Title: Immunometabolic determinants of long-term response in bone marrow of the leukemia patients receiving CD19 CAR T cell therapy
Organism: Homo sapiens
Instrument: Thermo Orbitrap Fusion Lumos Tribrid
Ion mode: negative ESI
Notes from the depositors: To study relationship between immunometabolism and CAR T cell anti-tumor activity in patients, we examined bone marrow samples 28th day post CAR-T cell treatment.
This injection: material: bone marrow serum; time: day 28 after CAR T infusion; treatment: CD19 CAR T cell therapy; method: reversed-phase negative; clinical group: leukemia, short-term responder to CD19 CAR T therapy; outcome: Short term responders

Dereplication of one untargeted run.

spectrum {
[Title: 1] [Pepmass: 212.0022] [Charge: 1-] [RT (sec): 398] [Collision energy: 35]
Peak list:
79.957 100
80.965 45 (HO3S-)
92.050 5 (C6H6N-)
132.045 16 (C8H6NO-)
212.001 4 (C8H6NO4S- (precursor))
}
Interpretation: C8H6NO4S-; most likely C8H7NO4S as [M-H]-. No structure assigned.
Structure candidates for C8H7NO4S [M-H]-, most likely first: Indoxyl sulfate, O=S(=O)(O)Oc1c[nH]c2ccccc12 0.30; O=S(=O)(O)Oc1ccc2[nH]ccc2c1 (in silico) 0.03; other 0.67

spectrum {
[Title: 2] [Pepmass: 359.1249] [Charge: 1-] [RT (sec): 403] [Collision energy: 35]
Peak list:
59.013 31 (C2H3O2-)
100.933 29
112.985 31
121.053 24 (C7H7NO-•)
122.060 38 (C7H8NO-)
124.076 66 (C7H10NO-)
146.060 86 (C9H8NO-)
147.068 30 (C9H9NO-•)
148.076 60 (C9H10NO-)
150.092 82 (C9H12NO-)
186.998 27 (C5H3N2O6-)
243.112 92 (C14H15N2O2-)
271.144 33 (C16H19N2O2-)
315.134 100 (C17H19N2O4-)
}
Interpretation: C18H19N2O6-; most likely C18H20N2O6 as [M-H]-. No structure assigned.
Structure candidates for C18H20N2O6 [M-H]-, most likely first: CC1=C(CCC(=O)O)C(=Cc2[nH]c(C=O)c(C)c2CCC(=O)O)NC1=O (in silico) 0.12; other 0.88

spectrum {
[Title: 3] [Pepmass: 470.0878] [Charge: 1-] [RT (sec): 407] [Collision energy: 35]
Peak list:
59.013 2
71.013 2
85.029 4 (C4H5O2-)
92.050 1
95.013 2
99.008 1
113.024 8 (C5H5O3-)
134.060 21 (C8H8NO-)
150.055 2
175.024 2
198.022 100 (C8H8NO3S-)
199.025 3
294.054 40 (C12H12N3O4S-)
295.057 2
}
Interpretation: C18H20N3O10S-; most likely C18H21N3O10S as [M-H]-. No structure assigned.
Structure candidates for C18H21N3O10S [M-H]-, most likely first: CC(=O)Nc1ccc(S(=O)(=O)N(c2cc(C)on2)C2OC(C(=O)O)C(O)C(O)C2O)cc1 (in silico) 0.12; other 0.88

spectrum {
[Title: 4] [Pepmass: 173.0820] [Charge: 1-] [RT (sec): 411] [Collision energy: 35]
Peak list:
44.998 7 (CHO2-)
57.034 20 (C3H5O-)
83.050 24 (C5H7O-)
84.957 21
98.936 12
100.952 20
104.995 4
109.065 5 (C7H9O-)
111.081 100 (C7H11O-)
116.947 59
128.946 8
129.091 8 (C7H13O2-)
144.941 4
173.081 11 (C8H13O4- (precursor))
}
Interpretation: C8H13O4-; most likely C8H14O4 as [M-H]-. No structure assigned. Likely class: Fatty Acyls.
Structure candidates for C8H14O4 [M-H]-, most likely first: Suberic acid, O=C(O)CCCCCCC(=O)O 0.45; other 0.55

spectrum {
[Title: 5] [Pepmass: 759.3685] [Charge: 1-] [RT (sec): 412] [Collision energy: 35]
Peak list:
96.009 33 (C4H2NO2-)
98.024 19 (C4H4NO2-)
109.016 9
110.024 9 (C5H4NO2-)
113.035 23 (C4H5N2O2-)
118.066 14 (C8H8N-)
147.044 7 (C9H7O2-)
164.071 23 (C9H10NO2-)
170.093 100 (C7H12N3O2-)
217.097 8 (C12H13N2O2-)
261.087 14 (C13H13N2O4-)
462.235 16
479.261 16 (C22H35N6O6-)
759.366 19 (C35H51N8O11- (precursor))
}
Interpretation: C35H51N8O11-; most likely C35H52N8O11 as [M-H]-. No structure assigned.

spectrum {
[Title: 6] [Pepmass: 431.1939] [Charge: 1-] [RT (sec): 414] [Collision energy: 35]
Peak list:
74.024 13 (C2H4NO2-)
98.024 28 (C4H4NO2-)
112.985 26
113.035 21 (C4H5N2O2-)
116.050 35 (C8H6N-)
140.071 14 (C7H10NO2-)
142.065 77 (C10H8N-)
166.087 85 (C9H12NO2-)
187.108 13 (C8H15N2O3-)
203.082 100 (C11H11N2O2-)
205.097 34 (C11H13N2O2-)
223.108 24 (C11H15N2O3-)
396.156 33
413.181 19 (C21H25N4O5-)
}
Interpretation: Best ion formula, uncertain: C21H27N4O6-.
Structure candidates for C21H28N4O6 [M-H]-, most likely first: CCC(C)C(NC(=O)C(N)CC(=O)O)C(=O)NC(Cc1c[nH]c2ccccc12)C(=O)O 0.25; CC(C)CC(NC(=O)C(N)CC(=O)O)C(=O)NC(Cc1c[nH]c2ccccc12)C(=O)O 0.13; other 0.62

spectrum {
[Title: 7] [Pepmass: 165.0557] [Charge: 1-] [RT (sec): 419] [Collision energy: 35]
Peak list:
44.998 41 (CHO2-)
66.998 13
72.993 100 (C2HO3-)
78.958 32
78.998 15
96.969 17
101.039 12 (C8H5-)
108.937 17
116.995 10
119.050 67 (C8H7O-)
121.029 27 (C7H5O2-)
136.932 24
147.044 62 (C9H7O2-)
165.055 14 (C9H9O3- (precursor))
}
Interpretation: Composition C9H9O3-; not identified further. Likely class: Phenylpropanoic acids.

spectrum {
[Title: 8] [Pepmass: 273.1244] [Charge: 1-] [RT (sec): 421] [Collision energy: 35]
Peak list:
59.013 5 (C2H3O2-)
87.008 6 (C3H3O3-)
92.995 8
95.050 4
121.053 4
122.060 8 (C7H8NO-)
123.032 18 (C6H5NO2-•)
124.040 4 (C6H6NO2-)
134.060 19 (C8H8NO-)
136.040 28 (C7H6NO2-)
136.076 100 (C8H10NO-)
137.047 5
138.055 30 (C7H8NO2-)
213.076 4
}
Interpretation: Composition C15H17N2O3-; not identified further.

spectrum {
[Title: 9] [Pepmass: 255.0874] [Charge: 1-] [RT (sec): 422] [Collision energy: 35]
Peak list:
55.019 38 (C3H3O-)
57.034 8 (C3H5O-)
59.013 9 (C2H3O2-)
85.029 23 (C4H5O2-)
86.037 9
104.995 8
107.050 10 (C7H7O-)
109.065 35 (C7H9O-)
149.097 11 (C10H13O-)
153.055 12 (C8H9O3-)
167.107 28 (C10H15O2-)
211.097 100 (C11H15O4-)
219.845 7
255.087 9 (C12H15O6- (precursor))
}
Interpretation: C12H15O6-; most likely C12H16O6 as [M-H]-. No structure assigned.
Structure candidates for C12H16O6 [M-H]-, most likely first: CCC(O)c1oc(CCC(=O)O)c(C(=O)O)c1C 0.08; Paralactonic acid D, CC1C=C(CCC(=O)O)C(=O)OC1CCC(=O)O 0.04; Threo-Telfairic acid, CCC(=CC=CC(C(=O)O)C(C)C(=O)O)C(=O)O 0.04; other 0.84

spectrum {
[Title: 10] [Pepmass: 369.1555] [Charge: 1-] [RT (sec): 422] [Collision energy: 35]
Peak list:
57.034 4 (C3H5O-)
59.013 23 (C2H3O2-)
71.013 19 (C3H3O2-)
75.008 13 (C2H3O3-)
85.029 29 (C4H5O2-)
87.008 9 (C3H3O3-)
95.013 13 (C5H3O2-)
99.008 13 (C4H3O3-)
113.024 50 (C5H5O3-)
117.019 6 (C4H5O4-)
129.019 5 (C5H5O4-)
175.024 6 (C6H7O6-)
193.122 100 (C12H17O2-)
369.154 6 (C18H25O8- (precursor))
}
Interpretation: C18H25O8-; most likely C18H26O8 as [M-H]-. No structure assigned.

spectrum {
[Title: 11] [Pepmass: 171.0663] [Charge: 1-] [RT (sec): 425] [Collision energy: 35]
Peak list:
44.998 7 (CHO2-)
54.999 4
82.962 4
82.993 3
83.930 3
92.995 13
96.941 8
98.956 15
104.995 9
114.951 45
126.880 6
127.076 100 (C7H11O2-)
142.946 7
171.065 5 (C8H11O4- (precursor))
}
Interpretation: C8H11O4-; most likely C8H12O4 as [M-H]-. No structure assigned.
Structure candidates for C8H12O4 [M-H]-, most likely first: cyclohexane-1,1-dicarboxylic acid, O=C(O)C1(C(=O)O)CCCCC1 0.05; 2-methylcyclopentane-1,1-dicarboxylic acid, CC1CCCC1(C(=O)O)C(=O)O 0.04; 3,4,4-trimethylpent-2-enedioic acid, CC(=CC(=O)O)C(C)(C)C(=O)O 0.03; 1,3-Cyclohexanedicarboxylic acid, O=C(O)C1CCCC(C(=O)O)C1 0.03; other 0.85

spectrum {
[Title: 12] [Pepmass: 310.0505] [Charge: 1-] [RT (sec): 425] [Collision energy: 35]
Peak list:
82.029 4 (C4H4NO-)
91.042 5
92.050 45 (C6H6N-)
96.032 7
132.045 5 (C8H6NO-)
146.072 7 (C8H8N3-)
146.961 5
149.047 23 (C8H7NO2-•)
150.055 100 (C8H8NO2-)
159.994 4
166.050 4
176.997 5 (C4H5N2O4S-)
214.017 46 (C8H8NO4S-)
310.049 6 (C12H12N3O5S- (precursor))
}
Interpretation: C12H12N3O5S-; most likely C12H13N3O5S as [M-H]-. No structure assigned. Likely class: Benzene and substituted derivatives.
Structure candidates for C12H13N3O5S [M-H]-, most likely first: Cc1cc(NS(=O)(=O)c2ccc(NC(=O)CO)cc2)no1 (in silico) 0.18; other 0.82

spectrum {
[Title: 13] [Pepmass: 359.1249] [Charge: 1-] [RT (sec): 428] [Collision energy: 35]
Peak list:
59.013 33 (C2H3O2-)
87.008 20 (C3H3O3-)
100.933 19
112.985 35
121.053 25 (C7H7NO-•)
122.061 34 (C7H8NO-)
124.076 73 (C7H10NO-)
146.060 83 (C9H8NO-)
148.076 57 (C9H10NO-)
150.092 62 (C9H12NO-)
215.118 30 (C13H15N2O-)
243.113 71 (C14H15N2O2-)
271.144 22 (C16H19N2O2-)
315.134 100 (C17H19N2O4-)
}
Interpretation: C18H19N2O6-; most likely C18H20N2O6 as [M-H]-. No structure assigned.
Structure candidates for C18H20N2O6 [M-H]-, most likely first: CC1=C(CCC(=O)O)C(=Cc2[nH]c(C=O)c(C)c2CCC(=O)O)NC1=O (in silico) 0.12; other 0.88

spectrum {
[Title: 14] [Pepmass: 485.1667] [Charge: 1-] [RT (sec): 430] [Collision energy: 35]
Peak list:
59.013 27 (C2H3O2-)
71.013 22 (C3H3O2-)
75.008 14 (C2H3O3-)
85.029 56 (C4H5O2-)
95.013 23 (C5H3O2-)
99.008 20 (C4H3O3-)
113.024 100 (C5H5O3-)
167.034 15 (C8H7O4-)
175.024 30 (C6H7O6-)
218.094 17 (C13H14O3-•)
233.117 22 (C14H17O3-)
235.097 20 (C13H15O4-)
250.120 21 (C14H18O4-•)
309.133 20 (C16H21O6-)
}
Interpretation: Composition C22H29O12-; not identified further.

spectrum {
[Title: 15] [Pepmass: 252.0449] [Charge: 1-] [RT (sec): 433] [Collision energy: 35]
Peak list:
63.962 73
92.050 36 (C6H6N-)
99.925 1
108.045 3
116.928 1
156.012 100 (C6H6NO2S-)
252.043 1 (C10H10N3O3S- (precursor))
}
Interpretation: C10H10N3O3S-; most likely C10H11N3O3S as [M-H]-. No structure assigned.

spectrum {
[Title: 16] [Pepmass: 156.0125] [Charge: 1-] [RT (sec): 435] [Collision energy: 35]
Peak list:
41.923 1
41.998 2
45.913 2
63.962 100
80.916 1
92.050 17 (C6H6N-)
156.012 7 (C6H6NO2S- (precursor))
}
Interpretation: Composition C6H6NO2S-; not identified further.

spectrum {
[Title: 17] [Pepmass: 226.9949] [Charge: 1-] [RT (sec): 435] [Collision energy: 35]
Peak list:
44.998 6 (CHO2-)
57.034 3
62.988 3
68.995 17 (CF3-)
86.993 3
91.912 3
92.912 3
92.995 100 (C3F3-)
93.909 7
102.988 4
112.985 3
130.983 5
142.992 34 (C4F5-)
162.998 16 (C4HF6-)
}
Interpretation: Composition C5H2F7O2-; not identified further.

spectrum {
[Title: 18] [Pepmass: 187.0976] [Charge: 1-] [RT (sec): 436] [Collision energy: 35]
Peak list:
44.998 3
57.034 15 (C3H5O-)
69.034 2
70.994 2
78.998 3
83.050 2
92.995 13
95.050 4
97.065 24 (C6H9O-)
99.005 4
116.995 3
123.081 10 (C8H11O-)
125.097 100 (C8H13O-)
187.097 14 (C9H15O4- (precursor))
}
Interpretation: C9H15O4-; most likely C9H16O4 as [M-H]-. No structure assigned.
Structure candidates for C9H16O4 [M-H]-, most likely first: Azelaic acid, O=C(O)CCCCCCCC(=O)O 0.30; 3,4-dimethylheptanedioic acid, CC(CCC(=O)O)C(C)CC(=O)O 0.13; 4-methyloctanedioic acid, CC(CCCC(=O)O)CCC(=O)O 0.07; other 0.50

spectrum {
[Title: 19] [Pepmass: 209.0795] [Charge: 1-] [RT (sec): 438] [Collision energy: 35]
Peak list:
44.998 30 (CHO2-)
68.995 14 (CH2NaO2-)
75.941 12
76.949 23
91.861 7
92.995 73 (C3H2NaO2-)
104.995 47 (C4H2NaO2-)
119.931 8
125.001 22
130.129 7
141.091 100 (C8H13O2-)
145.008 8
181.084 20 (C8H14NaO3-)
209.078 36 (C9H14NaO4- (precursor))
}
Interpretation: Composition C9H14NaO4-; not identified further. Another ion of the same compound would help confirm this.

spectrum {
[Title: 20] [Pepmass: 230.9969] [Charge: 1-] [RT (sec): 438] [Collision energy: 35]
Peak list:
57.034 3
59.013 5 (C2H3O2-)
68.995 5
74.990 7 (C2H3OS-)
83.050 3
87.009 4 (C3H3O3-)
92.026 60 (C6H4O-•)
93.001 5
116.995 9
136.016 17 (C7H4O3-•)
140.960 8
151.039 100 (C8H7O3-)
156.955 7
184.949 8
}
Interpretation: Composition C8H7O6S-; not identified further.

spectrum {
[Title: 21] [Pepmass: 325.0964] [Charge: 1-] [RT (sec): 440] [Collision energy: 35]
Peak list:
71.013 4
80.965 100 (HO3S-)
90.985 1
134.975 2
281.105 2
325.095 2 (C12H21O8S- (precursor))
}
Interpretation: C12H21O8S-; most likely C12H22O8S as [M-H]-. No structure assigned. Likely class: Fatty Acyls.

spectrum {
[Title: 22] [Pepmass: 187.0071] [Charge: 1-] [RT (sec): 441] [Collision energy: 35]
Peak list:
79.957 31
80.965 4 (HO3S-)
92.995 2
107.050 100 (C7H7O-)
125.096 4
187.006 5 (C7H7O4S- (precursor))
}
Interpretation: Composition C7H7O4S-; not identified further. May be an in-source fragment.

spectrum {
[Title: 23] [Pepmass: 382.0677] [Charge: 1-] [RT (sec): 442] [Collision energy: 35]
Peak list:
161.015 22
161.989 5
162.018 13
162.023 7
162.992 3
163.026 10
178.018 2 (C5H8NO4S-)
178.991 3
179.995 2
209.989 7
210.993 5
229.996 100 (C8H4F2N2O2S-•)
230.999 89
231.991 12
}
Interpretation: [M-H]- of C16H15F2N3O4S. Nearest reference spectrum Pantoprazole, COc1ccnc(CS(=O)c2nc3ccc(OC(F)F)cc3[nH]2)c1OC; the fit is partial, so an isomer is as likely.

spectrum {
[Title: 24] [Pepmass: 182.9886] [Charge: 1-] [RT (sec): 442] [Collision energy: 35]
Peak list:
41.909 1
44.998 2
57.029 2
66.999 2
68.995 100 (CF3-)
94.917 2
109.078 1
112.985 28 (C2F3O2-)
114.933 2
116.995 5
149.156 1
162.988 2
}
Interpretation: Composition C3HF6O2-; not identified further.

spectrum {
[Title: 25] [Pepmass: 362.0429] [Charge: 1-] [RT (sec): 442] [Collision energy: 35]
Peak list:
92.050 4 (C6H6N-)
133.053 1
134.060 72 (C8H8NO-)
135.064 1
150.055 6 (C8H8NO2-)
172.037 1
198.022 100 (C8H8NO3S-)
199.026 1
220.004 3
294.054 17 (C12H12N3O4S-)
}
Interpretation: Composition C13H13N3NaO6S-; not identified further. Another ion of the same compound would help confirm this.

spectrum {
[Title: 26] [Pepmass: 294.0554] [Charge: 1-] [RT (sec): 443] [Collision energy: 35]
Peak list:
65.958 1
92.050 16 (C6H6N-)
93.054 2
134.061 100 (C8H8NO-)
135.064 12
136.067 6
150.056 7 (C8H8NO2-)
198.023 5 (C8H8NO3S-)
199.026 6
200.018 56
200.028 10 (C10H6N3S-)
}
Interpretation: [M-H]- of C12H13N3O4S: Acetyl-sulfamethoxazole, CC(=O)Nc1ccc(S(=O)(=O)Nc2cc(C)on2)cc1, or an isomer much like it.
Structure candidates for C12H13N3O4S [M-H]-, most likely first: Acetyl-sulfamethoxazole, CC(=O)Nc1ccc(S(=O)(=O)Nc2cc(C)on2)cc1 0.49; other 0.51

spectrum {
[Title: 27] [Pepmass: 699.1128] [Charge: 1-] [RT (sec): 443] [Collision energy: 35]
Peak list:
134.061 8 (C8H8NO-)
135.945 2
162.023 2
198.023 48
199.914 2
209.990 4
229.996 100
264.823 2
294.055 44
304.021 2
342.808 2
547.041 2
579.697 2
686.341 2
}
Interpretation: Formula C23H31FN4O16P2 ([M-H]-), rings plus double bonds: 11. No structure assigned.

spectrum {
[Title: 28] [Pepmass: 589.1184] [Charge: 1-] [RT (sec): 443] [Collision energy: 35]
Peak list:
92.050 1
134.060 18 (C8H8NO-)
150.055 1
198.022 100 (C8H8NO3S-)
198.043 1
294.054 68
}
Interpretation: Composition C24H25N6O8S2-; not identified further.

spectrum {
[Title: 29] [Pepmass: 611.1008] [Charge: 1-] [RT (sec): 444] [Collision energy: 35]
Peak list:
134.060 17 (C8H8NO-)
150.055 1
198.022 100 (C8H8NO3S-)
220.004 2
294.054 71
316.036 4
}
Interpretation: Composition C24H24N6NaO8S2-; not identified further. Another ion of the same compound would help confirm this.

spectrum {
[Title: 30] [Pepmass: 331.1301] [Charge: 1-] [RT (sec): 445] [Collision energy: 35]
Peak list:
83.050 47 (C5H7O-)
122.061 34 (C7H8NO-)
134.060 32 (C8H8NO-)
136.076 23 (C8H10NO-)
146.060 13 (C9H8NO-)
146.097 18 (C10H12N-)
148.076 100 (C9H10NO-)
160.063 45 (C9H8N2O-•)
188.107 13 (C12H14NO-)
189.102 14 (C11H13N2O-)
190.087 24 (C11H12NO2-)
203.082 45 (C11H11N2O2-)
231.113 25 (C13H15N2O2-)
269.128 22 (C16H17N2O2-)
}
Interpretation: C17H19N2O5-; most likely C17H20N2O5 as [M-H]-. No structure assigned.
